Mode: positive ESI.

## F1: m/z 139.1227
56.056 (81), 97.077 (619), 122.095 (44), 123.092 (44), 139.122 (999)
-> Ion C8H15N2+, likely [M+H]+ of C8H14N2; structure open. (p = 0.89). Elutes at 18.0 min.
Peaks: 139.122 precursor; 123.092 C7H11N2+ (loss of CH4); 122.095 C8H12N+ (loss of NH3); 97.077 C5H9N2+ (loss of C3H6)

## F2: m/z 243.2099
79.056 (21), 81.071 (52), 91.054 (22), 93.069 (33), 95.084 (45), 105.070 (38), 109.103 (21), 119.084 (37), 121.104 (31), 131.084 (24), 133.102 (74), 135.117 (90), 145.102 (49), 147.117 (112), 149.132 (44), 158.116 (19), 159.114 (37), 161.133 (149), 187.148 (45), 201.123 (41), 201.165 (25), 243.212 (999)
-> Composition C18H27+; not identified further. (p = 1.00). Elutes at 10.9 min.
Peaks: 243.212 precursor; 201.165 C15H21+ (loss of C3H6); 187.148 C14H19+ (loss of C4H8); 161.133 C12H17+ (loss of C6H10); 149.132 C11H17+ (loss of C7H10); 147.117 C11H15+ (loss of C7H12); 145.102 C11H13+ (loss of C7H14); 135.117 C10H15+; 133.102 C10H13+; 119.084 C9H11+; 105.070 C8H9+; 95.084 C7H11+; 93.069 C7H9+; 91.054 C7H7+; 81.071 C6H9+

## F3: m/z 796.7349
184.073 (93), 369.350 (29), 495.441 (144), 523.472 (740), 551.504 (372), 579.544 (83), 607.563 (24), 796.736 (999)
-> Ion C49H98NO6+, likely [M+NH4]+ of C49H94O6; structure open. (p = 0.97). Elutes at 10.3 min.
Peaks: 796.736 precursor; 551.504 C35H67O4+; 523.472 C33H63O4+; 495.441 C31H59O4+

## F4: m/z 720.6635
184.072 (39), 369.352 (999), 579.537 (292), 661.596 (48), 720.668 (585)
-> Composition C49H86NO2+; not identified further. Class: Steroids and steroid derivatives. (p = 1.00). Elutes at 11.0 min.
Peaks: 720.668 precursor; 661.596 C46H77O2+ (loss of C3H9N); 369.352 C27H45+

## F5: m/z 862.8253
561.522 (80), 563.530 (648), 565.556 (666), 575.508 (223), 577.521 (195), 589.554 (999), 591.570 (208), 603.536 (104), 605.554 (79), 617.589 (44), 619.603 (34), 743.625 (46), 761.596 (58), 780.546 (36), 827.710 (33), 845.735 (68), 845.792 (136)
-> Composition C55H108NO5+; not identified further. Class: Glycerolipids. (p = 1.00). Elutes at 10.9 min.
Peaks: 845.792 C55H105O5+ (loss of NH3); 617.589 C41H77O3+; 605.554 C39H73O4+; 591.570 C39H75O3+; 589.554 C39H73O3+; 577.521 C37H69O4+; 565.556 C37H73O3+; 561.522 C37H69O3+

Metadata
Species: Homo sapiens
Method: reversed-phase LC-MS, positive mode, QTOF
Treatment: rest
Clinical group: scleroderma with PAH
Material: plasma
Project: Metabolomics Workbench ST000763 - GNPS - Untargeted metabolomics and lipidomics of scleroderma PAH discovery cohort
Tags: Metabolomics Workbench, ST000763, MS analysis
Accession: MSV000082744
